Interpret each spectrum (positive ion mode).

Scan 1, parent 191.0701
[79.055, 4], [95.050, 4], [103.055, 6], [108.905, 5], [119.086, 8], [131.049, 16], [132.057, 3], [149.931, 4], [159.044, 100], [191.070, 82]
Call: Composition C11H11O3+; not identified further. Estimated probability 1.00. It comes off at 9.3 min.
Peaks:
- 191.070: C11H11O3+ precursor
- 159.044: C10H7O2+ (CH4O lost)
- 131.049: C9H7O+ (C2H4O2 lost)
- 119.086: C9H11+ (C2O3 lost)
- 103.055: C8H7+ (C3H4O3 lost)
- 95.050: C6H7O+ (C5H4O2 lost)

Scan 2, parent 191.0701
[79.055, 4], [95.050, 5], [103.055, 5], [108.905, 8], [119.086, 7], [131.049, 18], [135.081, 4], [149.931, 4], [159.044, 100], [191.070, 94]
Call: Composition C11H11O3+; not identified further. Estimated probability 1.00. It comes off at 9.4 min.
Peaks:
- 191.070: C11H11O3+ precursor
- 159.044: C10H7O2+ (CH4O lost)
- 135.081: C9H11O+ (C2O2 lost)
- 131.049: C9H7O+ (C2H4O2 lost)
- 119.086: C9H11+ (C2O3 lost)
- 103.055: C8H7+ (C3H4O3 lost)
- 95.050: C6H7O+ (C5H4O2 lost)

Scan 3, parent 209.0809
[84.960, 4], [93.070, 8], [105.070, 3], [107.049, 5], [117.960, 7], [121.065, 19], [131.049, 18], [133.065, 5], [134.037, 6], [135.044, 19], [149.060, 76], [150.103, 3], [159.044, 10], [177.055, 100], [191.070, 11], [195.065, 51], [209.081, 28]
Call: Composition C11H13O4+; not identified further. Estimated probability 1.00. It comes off at 9.4 min.
Peaks:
- 209.081: C11H13O4+ precursor
- 195.065: C10H11O4+ (CH2 lost)
- 191.070: C11H11O3+ (H2O lost)
- 177.055: C10H9O3+ (CH4O lost)
- 159.044: C10H7O2+ (CH6O2 lost)
- 149.060: C9H9O2+ (C2H4O2 lost)
- 135.044: C8H7O2+ (C3H6O2 lost)
- 133.065: C9H9O+ (C2H4O3 lost)
- 131.049: C9H7O+ (C2H6O3 lost)
- 121.065: C8H9O+ (C3H4O3 lost)
- 107.049: C7H7O+
- 93.070: C7H9+

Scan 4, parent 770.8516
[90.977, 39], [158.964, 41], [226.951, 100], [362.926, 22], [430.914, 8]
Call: Not annotated. It comes off at 9.5 min.

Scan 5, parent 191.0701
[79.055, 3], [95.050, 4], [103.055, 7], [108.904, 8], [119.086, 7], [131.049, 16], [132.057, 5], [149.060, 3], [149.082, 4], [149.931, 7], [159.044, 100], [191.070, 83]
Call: Composition C11H11O3+; not identified further. Estimated probability 1.00. It comes off at 9.5 min.
Peaks:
- 191.070: C11H11O3+ precursor
- 159.044: C10H7O2+ (CH4O lost)
- 131.049: C9H7O+ (C2H4O2 lost)
- 119.086: C9H11+ (C2O3 lost)
- 103.055: C8H7+ (C3H4O3 lost)
- 95.050: C6H7O+ (C5H4O2 lost)

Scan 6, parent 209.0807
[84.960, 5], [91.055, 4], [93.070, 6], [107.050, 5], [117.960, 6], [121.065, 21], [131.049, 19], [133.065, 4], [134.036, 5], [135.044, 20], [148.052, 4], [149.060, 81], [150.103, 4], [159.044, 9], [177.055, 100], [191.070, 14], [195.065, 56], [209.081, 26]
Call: Composition C11H13O4+; not identified further. Estimated probability 1.00. It comes off at 9.5 min.
Peaks:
- 209.081: C11H13O4+ precursor
- 195.065: C10H11O4+ (CH2 lost)
- 191.070: C11H11O3+ (H2O lost)
- 177.055: C10H9O3+ (CH4O lost)
- 159.044: C10H7O2+ (CH6O2 lost)
- 149.060: C9H9O2+ (C2H4O2 lost)
- 135.044: C8H7O2+ (C3H6O2 lost)
- 131.049: C9H7O+ (C2H6O3 lost)
- 121.065: C8H9O+ (C3H4O3 lost)
- 107.050: C7H7O+
- 93.070: C7H9+
- 91.055: C7H7+

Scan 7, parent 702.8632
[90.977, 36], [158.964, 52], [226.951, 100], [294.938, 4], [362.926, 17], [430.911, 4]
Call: Not annotated. It comes off at 9.6 min.

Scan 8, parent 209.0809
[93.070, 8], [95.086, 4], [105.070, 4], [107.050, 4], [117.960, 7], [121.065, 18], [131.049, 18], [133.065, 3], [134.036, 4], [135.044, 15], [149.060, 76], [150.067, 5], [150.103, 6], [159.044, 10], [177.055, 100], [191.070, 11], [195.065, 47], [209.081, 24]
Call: Composition C11H13O4+; not identified further. Estimated probability 1.00. It comes off at 9.6 min.
Peaks:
- 209.081: C11H13O4+ precursor
- 195.065: C10H11O4+ (CH2 lost)
- 191.070: C11H11O3+ (H2O lost)
- 177.055: C10H9O3+ (CH4O lost)
- 159.044: C10H7O2+ (CH6O2 lost)
- 149.060: C9H9O2+ (C2H4O2 lost)
- 135.044: C8H7O2+ (C3H6O2 lost)
- 131.049: C9H7O+ (C2H6O3 lost)
- 121.065: C8H9O+ (C3H4O3 lost)
- 93.070: C7H9+

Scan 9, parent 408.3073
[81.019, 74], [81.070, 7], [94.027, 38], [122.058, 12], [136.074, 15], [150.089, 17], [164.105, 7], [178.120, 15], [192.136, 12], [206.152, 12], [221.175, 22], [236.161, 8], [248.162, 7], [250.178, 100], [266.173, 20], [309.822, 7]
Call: Unassigned. It comes off at 9.7 min.

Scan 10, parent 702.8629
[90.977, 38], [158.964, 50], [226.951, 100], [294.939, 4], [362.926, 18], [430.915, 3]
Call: Unassigned. It comes off at 9.7 min.

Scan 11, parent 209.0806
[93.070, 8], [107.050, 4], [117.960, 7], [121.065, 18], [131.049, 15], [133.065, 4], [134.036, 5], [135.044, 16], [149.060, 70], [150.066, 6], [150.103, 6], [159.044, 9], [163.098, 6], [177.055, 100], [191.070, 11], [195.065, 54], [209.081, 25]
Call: Composition C11H13O4+; not identified further. Estimated probability 1.00. It comes off at 9.7 min.
Peaks:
- 209.081: C11H13O4+ precursor
- 195.065: C10H11O4+ (CH2 lost)
- 191.070: C11H11O3+ (H2O lost)
- 177.055: C10H9O3+ (CH4O lost)
- 159.044: C10H7O2+ (CH6O2 lost)
- 149.060: C9H9O2+ (C2H4O2 lost)
- 135.044: C8H7O2+ (C3H6O2 lost)
- 133.065: C9H9O+ (C2H4O3 lost)
- 131.049: C9H7O+ (C2H6O3 lost)
- 121.065: C8H9O+ (C3H4O3 lost)
- 107.050: C7H7O+
- 93.070: C7H9+

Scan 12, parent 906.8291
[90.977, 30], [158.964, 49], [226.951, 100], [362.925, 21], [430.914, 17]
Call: Unassigned. It comes off at 9.7 min.

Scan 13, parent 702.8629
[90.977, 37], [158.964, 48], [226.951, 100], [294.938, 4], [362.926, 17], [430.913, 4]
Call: Not annotated. It comes off at 9.8 min.

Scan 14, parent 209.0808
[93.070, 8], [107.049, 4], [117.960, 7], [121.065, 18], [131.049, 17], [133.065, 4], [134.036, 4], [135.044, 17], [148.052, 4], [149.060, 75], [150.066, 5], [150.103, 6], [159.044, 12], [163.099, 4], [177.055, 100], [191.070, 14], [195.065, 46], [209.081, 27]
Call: Composition C11H13O4+; not identified further. Estimated probability 1.00. It comes off at 9.8 min.
Peaks:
- 209.081: C11H13O4+ precursor
- 195.065: C10H11O4+ (CH2 lost)
- 191.070: C11H11O3+ (H2O lost)
- 177.055: C10H9O3+ (CH4O lost)
- 159.044: C10H7O2+ (CH6O2 lost)
- 149.060: C9H9O2+ (C2H4O2 lost)
- 135.044: C8H7O2+ (C3H6O2 lost)
- 133.065: C9H9O+ (C2H4O3 lost)
- 131.049: C9H7O+ (C2H6O3 lost)
- 121.065: C8H9O+ (C3H4O3 lost)
- 107.049: C7H7O+
- 93.070: C7H9+

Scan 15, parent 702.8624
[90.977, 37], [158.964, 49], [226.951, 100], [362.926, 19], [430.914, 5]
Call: Unknown. It comes off at 9.9 min.

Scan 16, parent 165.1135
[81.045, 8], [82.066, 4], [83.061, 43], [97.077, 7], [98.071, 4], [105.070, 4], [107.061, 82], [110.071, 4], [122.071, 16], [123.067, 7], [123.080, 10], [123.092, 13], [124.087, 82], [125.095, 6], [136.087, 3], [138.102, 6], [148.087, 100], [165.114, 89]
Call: Composition C8H13N4+; not identified further. Estimated probability 1.00. It comes off at 9.9 min.
Peaks:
- 165.114: C8H13N4+ precursor
- 148.087: C8H10N3+ (NH3 lost)
- 138.102: C7H12N3+ (HCN lost)
- 124.087: C6H10N3+ (C2H3N lost)
- 123.092: C7H11N2+ (CH2N2 lost)
- 123.067: C5H7N4+ (C3H6 lost)
- 122.071: C6H8N3+ (C2H5N lost)
- 107.061: C6H7N2+ (C2H6N2 lost)
- 97.077: C5H9N2+ (C3H4N2 lost)
- 83.061: C4H7N2+ (C4H6N2 lost)
- 82.066: C5H8N+ (C3H5N3 lost)
- 81.045: C4H5N2+ (C4H8N2 lost)

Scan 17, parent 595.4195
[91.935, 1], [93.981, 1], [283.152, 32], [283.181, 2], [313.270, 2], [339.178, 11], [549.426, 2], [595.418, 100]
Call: C32H60NaO8+; most likely C32H60O8 as [M+Na]+. No structure assigned. Estimated probability 0.97. It comes off at 10.0 min.
Peaks:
- 595.418: C32H60NaO8+ precursor
- 339.178: C16H28NaO6+
- 283.152: C13H24NaO5+

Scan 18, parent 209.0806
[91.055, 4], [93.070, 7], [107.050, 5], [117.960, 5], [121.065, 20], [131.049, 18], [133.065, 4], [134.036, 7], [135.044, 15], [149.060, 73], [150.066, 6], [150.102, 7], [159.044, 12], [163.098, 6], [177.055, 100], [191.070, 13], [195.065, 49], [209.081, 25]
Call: Composition C11H13O4+; not identified further. Estimated probability 1.00. It comes off at 10.0 min.
Peaks:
- 209.081: C11H13O4+ precursor
- 195.065: C10H11O4+ (CH2 lost)
- 191.070: C11H11O3+ (H2O lost)
- 177.055: C10H9O3+ (CH4O lost)
- 159.044: C10H7O2+ (CH6O2 lost)
- 149.060: C9H9O2+ (C2H4O2 lost)
- 135.044: C8H7O2+ (C3H6O2 lost)
- 133.065: C9H9O+ (C2H4O3 lost)
- 131.049: C9H7O+ (C2H6O3 lost)
- 121.065: C8H9O+ (C3H4O3 lost)
- 107.050: C7H7O+
- 93.070: C7H9+
- 91.055: C7H7+

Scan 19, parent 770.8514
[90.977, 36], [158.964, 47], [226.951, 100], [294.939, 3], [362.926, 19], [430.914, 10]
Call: Unknown. It comes off at 10.0 min.

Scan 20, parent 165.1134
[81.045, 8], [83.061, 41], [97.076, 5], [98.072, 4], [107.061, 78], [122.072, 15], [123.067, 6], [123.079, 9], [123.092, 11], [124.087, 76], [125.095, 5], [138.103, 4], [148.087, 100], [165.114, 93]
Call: Composition C8H13N4+; not identified further. Estimated probability 1.00. It comes off at 10.0 min.
Peaks:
- 165.114: C8H13N4+ precursor
- 148.087: C8H10N3+ (NH3 lost)
- 138.103: C7H12N3+ (HCN lost)
- 124.087: C6H10N3+ (C2H3N lost)
- 123.092: C7H11N2+ (CH2N2 lost)
- 123.067: C5H7N4+ (C3H6 lost)
- 122.072: C6H8N3+ (C2H5N lost)
- 107.061: C6H7N2+ (C2H6N2 lost)
- 97.076: C5H9N2+ (C3H4N2 lost)
- 83.061: C4H7N2+ (C4H6N2 lost)
- 81.045: C4H5N2+ (C4H8N2 lost)

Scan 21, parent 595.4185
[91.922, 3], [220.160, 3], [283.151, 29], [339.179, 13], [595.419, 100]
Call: C32H60NaO8+; most likely C32H60O8 as [M+Na]+. No structure assigned. Estimated probability 0.96. It comes off at 10.1 min.
Peaks:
- 595.419: C32H60NaO8+ precursor
- 339.179: C16H28NaO6+
- 283.151: C13H24NaO5+

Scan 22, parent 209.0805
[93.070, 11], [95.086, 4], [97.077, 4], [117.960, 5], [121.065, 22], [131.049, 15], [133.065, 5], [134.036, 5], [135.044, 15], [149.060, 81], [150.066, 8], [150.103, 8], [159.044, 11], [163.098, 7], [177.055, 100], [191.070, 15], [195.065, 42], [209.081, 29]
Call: Composition C11H13O4+; not identified further. Estimated probability 1.00. It comes off at 10.1 min.
Peaks:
- 209.081: C11H13O4+ precursor
- 195.065: C10H11O4+ (CH2 lost)
- 191.070: C11H11O3+ (H2O lost)
- 177.055: C10H9O3+ (CH4O lost)
- 159.044: C10H7O2+ (CH6O2 lost)
- 149.060: C9H9O2+ (C2H4O2 lost)
- 135.044: C8H7O2+ (C3H6O2 lost)
- 133.065: C9H9O+ (C2H4O3 lost)
- 131.049: C9H7O+ (C2H6O3 lost)
- 121.065: C8H9O+ (C3H4O3 lost)
- 95.086: C7H11+
- 93.070: C7H9+

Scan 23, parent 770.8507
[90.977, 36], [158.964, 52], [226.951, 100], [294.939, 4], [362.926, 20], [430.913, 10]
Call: Unassigned. It comes off at 10.1 min.

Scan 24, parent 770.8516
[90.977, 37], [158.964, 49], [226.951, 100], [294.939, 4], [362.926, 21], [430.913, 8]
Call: Unassigned. It comes off at 10.2 min.

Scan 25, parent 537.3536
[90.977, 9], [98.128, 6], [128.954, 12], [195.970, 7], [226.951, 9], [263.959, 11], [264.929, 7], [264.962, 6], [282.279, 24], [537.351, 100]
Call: No annotation. It comes off at 10.2 min.

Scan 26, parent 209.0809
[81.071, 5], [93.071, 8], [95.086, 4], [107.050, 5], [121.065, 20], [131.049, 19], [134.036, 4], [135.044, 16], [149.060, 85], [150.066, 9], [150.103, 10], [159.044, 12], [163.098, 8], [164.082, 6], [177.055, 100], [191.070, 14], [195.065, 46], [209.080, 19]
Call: Composition C11H13O4+; not identified further. Estimated probability 1.00. It comes off at 10.2 min.
Peaks:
- 209.080: C11H13O4+ precursor
- 195.065: C10H11O4+ (CH2 lost)
- 191.070: C11H11O3+ (H2O lost)
- 177.055: C10H9O3+ (CH4O lost)
- 159.044: C10H7O2+ (CH6O2 lost)
- 149.060: C9H9O2+ (C2H4O2 lost)
- 135.044: C8H7O2+ (C3H6O2 lost)
- 131.049: C9H7O+ (C2H6O3 lost)
- 121.065: C8H9O+ (C3H4O3 lost)
- 107.050: C7H7O+
- 95.086: C7H11+
- 93.071: C7H9+
- 81.071: C6H9+

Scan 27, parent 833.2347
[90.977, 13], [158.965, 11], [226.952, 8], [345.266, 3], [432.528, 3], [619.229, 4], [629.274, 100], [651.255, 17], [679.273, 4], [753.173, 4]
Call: Unassigned. It comes off at 10.3 min.

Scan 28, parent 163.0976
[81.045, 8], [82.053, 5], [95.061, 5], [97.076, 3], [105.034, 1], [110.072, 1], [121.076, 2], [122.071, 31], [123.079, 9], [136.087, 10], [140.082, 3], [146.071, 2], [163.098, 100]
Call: Composition C8H11N4+; not identified further. Estimated probability 1.00. It comes off at 10.3 min.
Peaks:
- 163.098: C8H11N4+ precursor
- 146.071: C8H8N3+ (NH3 lost)
- 136.087: C7H10N3+ (HCN lost)
- 123.079: C6H9N3+•
- 122.071: C6H8N3+ (C2H3N lost)
- 121.076: C7H9N2+ (CH2N2 lost)
- 97.076: C5H9N2+ (C3H2N2 lost)
- 95.061: C5H7N2+ (C3H4N2 lost)
- 81.045: C4H5N2+ (C4H6N2 lost)

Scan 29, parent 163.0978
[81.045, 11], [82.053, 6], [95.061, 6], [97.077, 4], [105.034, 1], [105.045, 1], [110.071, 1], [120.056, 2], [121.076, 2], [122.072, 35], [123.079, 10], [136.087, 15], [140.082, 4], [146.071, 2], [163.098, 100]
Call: Composition C8H11N4+; not identified further. Estimated probability 1.00. It comes off at 10.4 min.
Peaks:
- 163.098: C8H11N4+ precursor
- 146.071: C8H8N3+ (NH3 lost)
- 136.087: C7H10N3+ (HCN lost)
- 123.079: C6H9N3+•
- 122.072: C6H8N3+ (C2H3N lost)
- 121.076: C7H9N2+ (CH2N2 lost)
- 120.056: C6H6N3+ (C2H5N lost)
- 97.077: C5H9N2+ (C3H2N2 lost)
- 95.061: C5H7N2+ (C3H4N2 lost)
- 81.045: C4H5N2+ (C4H6N2 lost)

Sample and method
Species: Stachytarpheta cayennensis
Acquired on: Q Exactive
Preparation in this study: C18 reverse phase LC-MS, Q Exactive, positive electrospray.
Sample metadata: method: C18 reverse phase, positive mode, Q Exactive; latitude and longitude as deposited: 21.63 N, 158.05 W; material: plant; extract: methanol-water (4:1)
Dataset: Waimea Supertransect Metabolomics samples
